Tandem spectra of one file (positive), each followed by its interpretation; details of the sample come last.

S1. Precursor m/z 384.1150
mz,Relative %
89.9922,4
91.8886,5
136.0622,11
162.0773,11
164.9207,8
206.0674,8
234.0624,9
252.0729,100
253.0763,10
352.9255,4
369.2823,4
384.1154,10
Putatively S-N6-succinyladenosine (C14H17N5O8, [M+H]+): O=C(O)CC(Nc1ncnc2c1ncn2C1OC(CO)C(O)C1O)C(=O)O. (Purine nucleosides). Retention time: 41 s.
Annotated peaks: 136.0622 = C5H6N5+ protonated adenine; 206.0674 = C8H8N5O2+ (C6H10O6 lost); 252.0729 = C9H10N5O4+ (piece *n1cnc2c(NC(CC(=O)O)C(=O)O)ncnc21); 384.1154 = C14H18N5O8+ precursor

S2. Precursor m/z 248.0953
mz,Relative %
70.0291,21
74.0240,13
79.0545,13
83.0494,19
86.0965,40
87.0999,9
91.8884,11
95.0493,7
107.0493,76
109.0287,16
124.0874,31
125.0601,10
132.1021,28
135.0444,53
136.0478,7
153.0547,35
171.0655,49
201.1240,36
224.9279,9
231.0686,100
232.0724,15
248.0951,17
Ion formula C10H18NO4S+; adduct and structure open. Confidence 0.97. Retention time: 52 s.
Annotated peaks: 79.0545 = C6H7+ (C4H11NO4S lost); 83.0494 = C5H7O+ (C5H11NO3S lost); 95.0493 = C6H7O+ (C4H11NO3S lost); 107.0493 = C7H7O+ (C3H11NO3S lost); 109.0287 = C6H5O2+ (C4H13NO2S lost); 125.0601 = C7H9O2+ (C3H9NO2S lost); 135.0444 = C8H7O2+ (C2H11NO2S lost); 153.0547 = C8H9O3+ (C2H9NOS lost); 171.0655 = C8H11O4+ (C2H7NS lost); 231.0686 = C10H15O4S+ (NH3 lost); 248.0951 = C10H18NO4S+ precursor

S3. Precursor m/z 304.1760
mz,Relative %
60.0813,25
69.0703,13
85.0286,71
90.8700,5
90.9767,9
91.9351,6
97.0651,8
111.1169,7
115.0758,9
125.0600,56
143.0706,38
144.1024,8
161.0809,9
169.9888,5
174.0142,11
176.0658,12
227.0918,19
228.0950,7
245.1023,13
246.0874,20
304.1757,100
Lipid: CAR 7:1;O2 (C14H25NO6, [M+H]+). The places of the oxygens and of any double bond are not determined. Retention time: 70 s.
Annotated peaks: 60.0813 = C3H10N+; 69.0703 = C5H9+; 85.0286 = C4H5O2+; 97.0651 = C6H9O+; 111.1169 = C8H15+ (C6H11NO6 lost); 115.0758 = C6H11O2+ (C8H15NO4 lost); 125.0600 = C7H9O2+ (C7H17NO4 lost); 143.0706 = C7H11O3+ (C7H15NO3 lost); 144.1024 = C7H14NO2+ (C7H12O4 lost); 161.0809 = C7H13O4+ (C7H13NO2 lost); 227.0918 = C11H15O5+ (C3H11NO lost); 245.1023 = C11H17O6+ (C3H9N lost); 304.1757 = C14H26NO6+ precursor

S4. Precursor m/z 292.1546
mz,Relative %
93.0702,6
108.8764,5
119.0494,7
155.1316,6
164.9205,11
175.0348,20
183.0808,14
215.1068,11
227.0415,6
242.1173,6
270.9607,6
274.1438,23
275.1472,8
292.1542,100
Ion formula C16H22NO4+; adduct and structure open. Confidence 0.90. Retention time: 73 s.
Annotated peaks: 93.0702 = C7H9+ (C9H13NO4 lost); 119.0494 = C8H7O+ (C8H15NO3 lost); 183.0808 = C13H11O+ (C3H11NO3 lost); 215.1068 = C14H15O2+ (C2H7NO2 lost); 242.1173 = C15H16NO2+ (CH6O2 lost); 274.1438 = C16H20NO3+ (H2O lost); 292.1542 = C16H22NO4+ precursor

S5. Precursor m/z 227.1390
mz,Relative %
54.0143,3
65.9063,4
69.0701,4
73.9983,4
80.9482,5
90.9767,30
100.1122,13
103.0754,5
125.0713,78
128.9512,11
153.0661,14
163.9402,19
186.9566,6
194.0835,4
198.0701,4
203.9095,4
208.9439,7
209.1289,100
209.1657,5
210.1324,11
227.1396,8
C11H19N2O3+; most likely C11H18N2O3 as [M+H]+. No structure assigned. Confidence 0.96. Retention time: 80 s.
Annotated peaks: 100.1122 = C6H14N+ (C5H5NO3 lost); 103.0754 = C5H11O2+ (C6H8N2O lost); 125.0713 = C6H9N2O+ (C5H10O2 lost); 153.0661 = C7H9N2O2+ (C4H10O lost); 209.1289 = C11H17N2O2+ (H2O lost); 227.1396 = C11H19N2O3+ precursor

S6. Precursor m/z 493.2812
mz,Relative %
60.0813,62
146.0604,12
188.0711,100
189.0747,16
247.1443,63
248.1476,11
Ion formula C28H37N4O4+; adduct and structure open. Confidence 0.97. Retention time: 92 s.
Annotated peaks: 60.0813 = C3H10N+; 146.0604 = C9H8NO+; 188.0711 = C11H10NO2+; 247.1443 = C14H19N2O2+

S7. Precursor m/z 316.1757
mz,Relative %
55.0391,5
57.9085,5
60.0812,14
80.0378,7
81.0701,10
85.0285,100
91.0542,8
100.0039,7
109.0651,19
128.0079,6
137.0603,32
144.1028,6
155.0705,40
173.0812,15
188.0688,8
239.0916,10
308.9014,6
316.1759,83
acylcarnitine; CAR 8:2;O2; C15H25NO6; [M+H]+. Retention time: 102 s.
Annotated peaks: 60.0812 = C3H10N+; 81.0701 = C6H9+; 85.0285 = C4H5O2+; 91.0542 = C7H7+; 100.0039 = C3H2NO3+; 109.0651 = C7H9O+; 137.0603 = C8H9O2+ (C7H17NO4 lost); 144.1028 = C7H14NO2+ (C8H12O4 lost); 155.0705 = C8H11O3+ (C7H15NO3 lost); 173.0812 = C8H13O4+ (C7H13NO2 lost); 239.0916 = C12H15O5+ (C3H11NO lost); 316.1759 = C15H26NO6+ precursor

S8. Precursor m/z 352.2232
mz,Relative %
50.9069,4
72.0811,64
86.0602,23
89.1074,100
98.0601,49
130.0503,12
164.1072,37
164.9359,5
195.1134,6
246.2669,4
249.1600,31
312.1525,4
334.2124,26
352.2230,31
Best ion formula, uncertain: C18H30N3O4+. Confidence 0.76. Retention time: 118 s.
Annotated peaks: 72.0811 = C4H10N+; 86.0602 = C4H8NO+; 89.1074 = C4H13N2+; 98.0601 = C5H8NO+; 130.0503 = C5H8NO3+; 164.1072 = C10H14NO+ (C8H16N2O3 lost); 195.1134 = C10H15N2O2+ (C8H15NO2 lost); 249.1600 = C14H21N2O2+ (C4H9NO2 lost); 334.2124 = C18H28N3O3+ (H2O lost); 352.2230 = C18H30N3O4+ precursor

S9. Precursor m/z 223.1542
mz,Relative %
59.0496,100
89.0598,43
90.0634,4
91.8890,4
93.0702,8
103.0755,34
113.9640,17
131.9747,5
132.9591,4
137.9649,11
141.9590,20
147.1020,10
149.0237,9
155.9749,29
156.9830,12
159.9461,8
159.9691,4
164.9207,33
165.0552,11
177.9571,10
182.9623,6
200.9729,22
C10H23O5+; most likely C10H22O5 as [M+H]+. No structure assigned. Class: Organooxygen compounds. Confidence 0.99. Retention time: 123 s.
Chance of each structure for C10H22O5 [M+H]+: Tetraglyme, COCCOCCOCCOCCOC, p=0.30; none of these, p=0.70
Annotated peaks: 59.0496 = C3H7O+ (C7H16O4 lost); 89.0598 = C4H9O2+ (C6H14O3 lost); 93.0702 = C7H9+ (C3H14O5 lost); 103.0755 = C5H11O2+ (C5H12O3 lost); 147.1020 = C7H15O3+ (C3H8O2 lost)

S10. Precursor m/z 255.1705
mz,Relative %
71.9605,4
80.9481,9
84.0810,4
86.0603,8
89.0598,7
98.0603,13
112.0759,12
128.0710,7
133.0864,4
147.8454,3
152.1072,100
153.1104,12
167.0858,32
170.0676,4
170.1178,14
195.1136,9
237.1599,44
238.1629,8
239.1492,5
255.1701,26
C13H23N2O3+; most likely C13H22N2O3 as [M+H]+. No structure assigned. Confidence 0.72. Retention time: 124 s.
Annotated peaks: 86.0603 = C4H8NO+ (C9H15NO2 lost); 98.0603 = C5H8NO+ (C8H15NO2 lost); 112.0759 = C6H10NO+ (C7H13NO2 lost); 128.0710 = C6H10NO2+ (C7H13NO lost); 152.1072 = C9H14NO+ (C4H9NO2 lost); 170.1178 = C9H16NO2+ (C4H7NO lost); 195.1136 = C10H15N2O2+ (C3H8O lost); 237.1599 = C13H21N2O2+ (H2O lost); 255.1701 = C13H23N2O3+ precursor

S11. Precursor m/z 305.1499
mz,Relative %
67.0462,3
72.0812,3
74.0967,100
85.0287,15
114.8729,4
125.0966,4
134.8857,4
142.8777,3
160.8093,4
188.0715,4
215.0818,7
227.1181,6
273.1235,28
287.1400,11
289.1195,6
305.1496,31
C16H21N2O4+; most likely C16H20N2O4 as [M+H]+. No structure assigned. Confidence 0.83. Retention time: 133 s.
Annotated peaks: 74.0967 = C4H12N+; 85.0287 = C4H5O2+; 125.0966 = C8H13O+ (C8H8N2O3 lost); 188.0715 = C11H10NO2+ (C5H11NO2 lost); 215.0818 = C12H11N2O2+ (C4H10O2 lost); 227.1181 = C14H15N2O+ (C2H6O3 lost); 273.1235 = C15H17N2O3+ (CH4O lost); 287.1400 = C16H19N2O3+ (H2O lost); 289.1195 = C15H17N2O4+ (CH4 lost); 305.1496 = C16H21N2O4+ precursor

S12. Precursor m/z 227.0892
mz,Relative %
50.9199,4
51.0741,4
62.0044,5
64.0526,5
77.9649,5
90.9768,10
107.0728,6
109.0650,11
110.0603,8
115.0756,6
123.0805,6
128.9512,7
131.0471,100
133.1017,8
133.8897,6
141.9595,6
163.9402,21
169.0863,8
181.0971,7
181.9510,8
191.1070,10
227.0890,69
C9H16NaO5+; most likely C9H16O5 as [M+Na]+. No structure assigned. This ion alone may not settle the call. Confidence 0.93. Retention time: 136 s.
Annotated peaks: 109.0650 = C7H9O+ (C2H7NaO4 lost); 115.0756 = C6H11O2+ (C3H5NaO3 lost); 123.0805 = C8H11O+ (CH5NaO4 lost); 169.0863 = C9H13O3+ (H3NaO2 lost); 227.0890 = C9H16NaO5+ precursor

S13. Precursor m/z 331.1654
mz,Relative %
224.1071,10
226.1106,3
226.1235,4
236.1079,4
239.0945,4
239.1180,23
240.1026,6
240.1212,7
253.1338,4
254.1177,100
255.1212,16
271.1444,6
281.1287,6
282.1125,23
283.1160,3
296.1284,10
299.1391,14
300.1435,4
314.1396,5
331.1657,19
C18H23N2O4+; most likely C18H22N2O4 as [M+H]+. No structure assigned. Confidence 0.81. Retention time: 142 s.
Annotated peaks: 224.1071 = C15H14NO+ (C3H9NO3 lost); 239.1180 = C15H15N2O+ (C3H8O3 lost); 240.1026 = C15H14NO2+ (C3H9NO2 lost); 253.1338 = C16H17N2O+ (C2H6O3 lost); 254.1177 = C16H16NO2+ (C2H7NO2 lost); 271.1444 = C16H19N2O2+ (C2H4O2 lost); 281.1287 = C17H17N2O2+ (CH6O2 lost); 282.1125 = C17H16NO3+ (CH7NO lost); 296.1284 = C18H18NO3+ (H2O + NH3 lost); 299.1391 = C17H19N2O3+ (CH4O lost); 314.1396 = C18H20NO4+ (NH3 lost); 331.1657 = C18H23N2O4+ precursor

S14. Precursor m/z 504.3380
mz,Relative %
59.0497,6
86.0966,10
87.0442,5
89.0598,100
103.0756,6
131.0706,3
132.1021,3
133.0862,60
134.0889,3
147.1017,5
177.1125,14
C22H50NO11+; most likely C22H46O11 as [M+NH4]+. No structure assigned. Class: Organooxygen compounds. Confidence 0.98. Retention time: 171 s.
Chance of each structure for C22H46O11 [M+NH4]+: CC(O)COC(C)COCCOCCOCCOCCOCCOCCOCCOCCO (in silico), p=0.08; COCCOCCOCCOCCOCCOCCOCCOCCOCCOCCOC, p=0.08; COCCOCCOCCOCCOCCOCCOCCOCCOCCOCCCO, p=0.03; none of these, p=0.81
Annotated peaks: 59.0497 = C3H7O+; 87.0442 = C4H7O2+; 89.0598 = C4H9O2+; 103.0756 = C5H11O2+; 133.0862 = C6H13O3+; 147.1017 = C7H15O3+; 177.1125 = C8H17O4+

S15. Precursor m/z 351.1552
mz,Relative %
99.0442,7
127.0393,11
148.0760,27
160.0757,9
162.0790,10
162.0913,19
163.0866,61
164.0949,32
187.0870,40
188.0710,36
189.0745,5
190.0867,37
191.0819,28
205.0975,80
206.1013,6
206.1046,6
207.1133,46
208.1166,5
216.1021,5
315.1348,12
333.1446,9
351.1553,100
Best ion formula, uncertain: C17H23N2O6+. This ion alone may not settle the call. Confidence 0.87. Retention time: 184 s.
Annotated peaks: 99.0442 = C5H7O2+; 127.0393 = C6H7O3+; 148.0760 = C9H10NO+; 160.0757 = C10H10NO+ (C7H13NO5 lost); 162.0790 = C9H10N2O+•; 162.0913 = C10H12NO+ (C7H11NO5 lost); 163.0866 = C9H11N2O+ (C8H12O5 lost); 164.0949 = C9H12N2O+•; 187.0870 = C11H11N2O+ (C6H12O5 lost); 188.0710 = C11H10NO2+ (C6H13NO4 lost); 190.0867 = C11H12NO2+ (C6H11NO4 lost); 191.0819 = C10H11N2O2+ (C7H12O4 lost); 205.0975 = C11H13N2O2+ (C6H10O4 lost); 207.1133 = C11H15N2O2+ (C6H8O4 lost); 216.1021 = C13H14NO2+ (C4H9NO4 lost); 315.1348 = C17H19N2O4+ (2 H2O lost); 333.1446 = C17H21N2O5+ (H2O lost); 351.1553 = C17H23N2O6+ precursor

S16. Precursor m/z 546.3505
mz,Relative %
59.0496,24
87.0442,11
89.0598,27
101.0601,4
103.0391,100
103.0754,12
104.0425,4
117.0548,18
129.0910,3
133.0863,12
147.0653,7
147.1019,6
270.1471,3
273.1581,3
C24H52NO12+; most likely C24H48O12 as [M+NH4]+. No structure assigned. Confidence 0.94. Retention time: 193 s.
Chance of each structure for C24H48O12 [M+NH4]+: CC(C)(C)OC(=O)COCCOCCOCCOCCOCCOCCOCCOCCOCCO, p=0.16; COCCOCCOCCOCCOCCOCCOCCOCCOCCOCC(=O)OC(C)C (in silico), p=0.05; none of these, p=0.79
Annotated peaks: 59.0496 = C3H7O+; 87.0442 = C4H7O2+; 89.0598 = C4H9O2+; 103.0391 = C4H7O3+; 103.0754 = C5H11O2+; 117.0548 = C5H9O3+; 133.0863 = C6H13O3+; 147.0653 = C6H11O4+; 147.1019 = C7H15O3+

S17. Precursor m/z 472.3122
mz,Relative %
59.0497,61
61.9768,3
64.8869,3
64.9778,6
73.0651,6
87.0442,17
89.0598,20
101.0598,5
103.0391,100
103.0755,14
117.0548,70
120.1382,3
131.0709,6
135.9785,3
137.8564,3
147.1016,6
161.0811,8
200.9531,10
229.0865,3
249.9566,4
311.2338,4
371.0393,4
C21H46NO10+; most likely C21H42O10 as [M+NH4]+. No structure assigned. Class: Carboxylic acids and derivatives. Confidence 0.98. Retention time: 199 s.
Chance of each structure: CCCCOCCOCCOCCOCCOCCOCCOCCOCC(=O)OC as [M+NH4]+, p=0.24; COCCOCCOCCOCCOCCOCCOCCOCC(=O)OC(C)(C)C as [M+NH4]+, p=0.13; COCCOCCOCCOCCOCCOCCOCCOCCOCCOCCN as [M+H]+, p=0.06; none of these, p=0.57
Annotated peaks: 59.0497 = C3H7O+; 73.0651 = C4H9O+; 87.0442 = C4H7O2+; 89.0598 = C4H9O2+; 101.0598 = C5H9O2+; 103.0391 = C4H7O3+; 103.0755 = C5H11O2+; 117.0548 = C5H9O3+; 131.0709 = C6H11O3+; 147.1016 = C7H15O3+; 161.0811 = C7H13O4+

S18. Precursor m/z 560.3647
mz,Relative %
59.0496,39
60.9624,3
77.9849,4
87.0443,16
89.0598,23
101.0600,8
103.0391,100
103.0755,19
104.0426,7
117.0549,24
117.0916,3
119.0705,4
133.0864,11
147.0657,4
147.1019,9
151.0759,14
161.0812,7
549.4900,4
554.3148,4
C25H54NO12+; most likely C25H50O12 as [M+NH4]+. No structure assigned. Class: Carboxylic acids and derivatives. Confidence 0.98. Retention time: 204 s.
Chance of each structure for C25H50O12 [M+NH4]+: COCCOCCOCCOCCOCCOCCOCCOCCOCCOCC(=O)OC(C)(C)C, p=0.45; CCCCOCCOCCOCCOCCOCCOCCOCCOCCOCCOCC(=O)OC, p=0.06; none of these, p=0.49
Annotated peaks: 59.0496 = C3H7O+; 87.0443 = C4H7O2+; 89.0598 = C4H9O2+; 101.0600 = C5H9O2+; 103.0391 = C4H7O3+; 103.0755 = C5H11O2+; 117.0549 = C5H9O3+; 119.0705 = C5H11O3+; 133.0864 = C6H13O3+; 147.0657 = C6H11O4+; 147.1019 = C7H15O3+; 151.0759 = C9H11O2+; 161.0812 = C7H13O4+

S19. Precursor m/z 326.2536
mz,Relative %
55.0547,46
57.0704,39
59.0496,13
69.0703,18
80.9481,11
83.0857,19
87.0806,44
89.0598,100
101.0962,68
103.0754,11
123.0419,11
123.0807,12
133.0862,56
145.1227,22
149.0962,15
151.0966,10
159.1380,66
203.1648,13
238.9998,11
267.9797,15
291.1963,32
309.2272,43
C15H36NO6+; most likely C15H32O6 as [M+NH4]+. No structure assigned. Class: Organooxygen compounds. Confidence 0.98. Retention time: 208 s.
Chance of each structure for C15H32O6 [M+NH4]+: CCCCOCCOCCCOCCOCCOCCO (in silico), p=0.12; none of these, p=0.88
Annotated peaks: 55.0547 = C4H7+; 57.0704 = C4H9+; 59.0496 = C3H7O+; 69.0703 = C5H9+; 83.0857 = C6H11+; 87.0806 = C5H11O+; 89.0598 = C4H9O2+; 101.0962 = C6H13O+; 103.0754 = C5H11O2+; 123.0807 = C8H11O+; 133.0862 = C6H13O3+ (C9H23NO3 lost); 145.1227 = C8H17O2+ (C7H19NO4 lost); 149.0962 = C10H13O+ (C5H23NO5 lost); 151.0966 = C6H15O4+ (C9H21NO2 lost); 159.1380 = C9H19O2+ (C6H17NO4 lost); 309.2272 = C15H33O6+ (NH3 lost)

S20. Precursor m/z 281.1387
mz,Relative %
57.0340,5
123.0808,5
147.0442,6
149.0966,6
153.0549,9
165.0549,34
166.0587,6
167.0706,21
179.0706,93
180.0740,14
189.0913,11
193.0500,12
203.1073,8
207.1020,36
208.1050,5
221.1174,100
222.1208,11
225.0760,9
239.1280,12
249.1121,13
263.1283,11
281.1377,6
Ion formula C15H21O5+; adduct and structure open. Confidence 1.00. Retention time: 223 s.
Annotated peaks: 57.0340 = C3H5O+; 123.0808 = C8H11O+ (C7H10O4 lost); 147.0442 = C9H7O2+ (C6H14O3 lost); 149.0966 = C10H13O+ (C5H8O4 lost); 153.0549 = C8H9O3+ (C7H12O2 lost); 165.0549 = C9H9O3+ (C6H12O2 lost); 167.0706 = C9H11O3+ (C6H10O2 lost); 179.0706 = C10H11O3+ (C5H10O2 lost); 189.0913 = C12H13O2+ (C3H8O3 lost); 193.0500 = C10H9O4+ (C5H12O lost); 203.1073 = C13H15O2+ (C2H6O3 lost); 207.1020 = C12H15O3+ (C3H6O2 lost); 221.1174 = C13H17O3+ (C2H4O2 lost); 225.0760 = C11H13O5+ (C4H8 lost); 239.1280 = C13H19O4+ (C2H2O lost); 249.1121 = C14H17O4+ (CH4O lost); 263.1283 = C15H19O4+ (H2O lost); 281.1377 = C15H21O5+ precursor

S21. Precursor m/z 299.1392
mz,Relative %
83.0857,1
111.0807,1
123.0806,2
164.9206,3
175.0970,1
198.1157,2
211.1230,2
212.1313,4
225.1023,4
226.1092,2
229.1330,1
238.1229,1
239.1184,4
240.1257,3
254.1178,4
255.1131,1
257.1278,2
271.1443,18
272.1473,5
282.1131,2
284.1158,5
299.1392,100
C17H19N2O3+; most likely C17H18N2O3 as [M+H]+. No structure assigned. Confidence 0.80. Retention time: 229 s.
Annotated peaks: 83.0857 = C6H11+; 111.0807 = C7H11O+ (C10H8N2O2 lost); 123.0806 = C8H11O+ (C9H8N2O2 lost); 198.1157 = C13H14N2+•; 211.1230 = C14H15N2+ (C3H4O3 lost); 212.1313 = C14H16N2+•; 225.1023 = C14H13N2O+ (C3H6O2 lost); 238.1229 = C16H16NO+ (CH3NO2 lost); 239.1184 = C15H15N2O+ (C2H4O2 lost); 240.1257 = C15H16N2O+•; 254.1178 = C16H16NO2+ (CH3NO lost); 255.1131 = C15H15N2O2+ (C2H4O lost); 271.1443 = C16H19N2O2+ (CO lost); 282.1131 = C17H16NO3+ (NH3 lost); 284.1158 = C16H16N2O3+•; 299.1392 = C17H19N2O3+ precursor

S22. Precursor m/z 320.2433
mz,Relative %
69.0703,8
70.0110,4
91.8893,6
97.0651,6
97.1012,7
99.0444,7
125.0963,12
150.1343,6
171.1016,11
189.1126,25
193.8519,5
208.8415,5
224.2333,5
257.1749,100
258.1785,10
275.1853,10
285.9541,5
C16H34NO5+; most likely C16H30O5 as [M+NH4]+. No structure assigned. Confidence 0.91. Retention time: 232 s.
Annotated peaks: 69.0703 = C5H9+; 97.0651 = C6H9O+; 97.1012 = C7H13+; 99.0444 = C5H7O2+; 125.0963 = C8H13O+ (C8H21NO4 lost); 171.1016 = C9H15O3+ (C7H19NO2 lost); 189.1126 = C9H17O4+ (C7H17NO lost); 257.1749 = C14H25O4+ (C2H9NO lost); 275.1853 = C14H27O5+ (C2H7N lost)

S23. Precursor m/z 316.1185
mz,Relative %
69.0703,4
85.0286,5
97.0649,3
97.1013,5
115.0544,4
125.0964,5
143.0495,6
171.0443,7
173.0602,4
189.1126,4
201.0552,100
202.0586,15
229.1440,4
Ion formula C17H18NO5+; adduct and structure open. Confidence 1.00. Retention time: 243 s.
Annotated peaks: 85.0286 = C4H5O2+; 97.1013 = C7H13+; 115.0544 = C9H7+; 125.0964 = C8H13O+ (C9H5NO4 lost); 143.0495 = C10H7O+ (C7H11NO4 lost); 171.0443 = C11H7O2+ (C6H11NO3 lost); 173.0602 = C11H9O2+ (C6H9NO3 lost); 201.0552 = C12H9O3+ (C5H9NO2 lost)

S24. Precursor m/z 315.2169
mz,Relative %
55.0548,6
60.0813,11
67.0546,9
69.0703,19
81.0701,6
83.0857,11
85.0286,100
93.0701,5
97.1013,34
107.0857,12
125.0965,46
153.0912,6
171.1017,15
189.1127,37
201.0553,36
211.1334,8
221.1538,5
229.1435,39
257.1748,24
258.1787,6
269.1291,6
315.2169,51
Best ion formula, uncertain: C17H31O5+. Confidence 0.54. Retention time: 248 s.
Annotated peaks: 55.0548 = C4H7+; 67.0546 = C5H7+; 69.0703 = C5H9+; 81.0701 = C6H9+; 83.0857 = C6H11+; 85.0286 = C4H5O2+; 93.0701 = C7H9+; 97.1013 = C7H13+; 107.0857 = C8H11+; 125.0965 = C8H13O+ (C9H18O4 lost); 153.0912 = C9H13O2+ (C8H18O3 lost); 171.1017 = C9H15O3+ (C8H16O2 lost); 189.1127 = C9H17O4+ (C8H14O lost); 211.1334 = C12H19O3+ (C5H12O2 lost); 221.1538 = C14H21O2+ (C3H10O3 lost); 229.1435 = C12H21O4+ (C5H10O lost); 257.1748 = C14H25O4+ (C3H6O lost); 315.2169 = C17H31O5+ precursor

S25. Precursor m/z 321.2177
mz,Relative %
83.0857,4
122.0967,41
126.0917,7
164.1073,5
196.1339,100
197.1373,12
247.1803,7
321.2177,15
C18H29N2O3+; most likely C18H28N2O3 as [M+H]+. No structure assigned. Confidence 0.86. Retention time: 253 s.
Annotated peaks: 83.0857 = C6H11+; 122.0967 = C8H12N+ (C10H17NO3 lost); 126.0917 = C7H12NO+ (C11H17NO2 lost); 164.1073 = C10H14NO+ (C8H15NO2 lost); 196.1339 = C11H18NO2+ (C7H11NO lost); 247.1803 = C15H23N2O+ (C3H6O2 lost); 321.2177 = C18H29N2O3+ precursor

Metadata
Organism or sample type: Homo sapiens
Instrument: Q Exactive
Study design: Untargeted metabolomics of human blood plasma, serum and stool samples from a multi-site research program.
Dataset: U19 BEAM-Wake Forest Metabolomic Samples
Keywords: Serum, Plasma, Fecal
MassIVE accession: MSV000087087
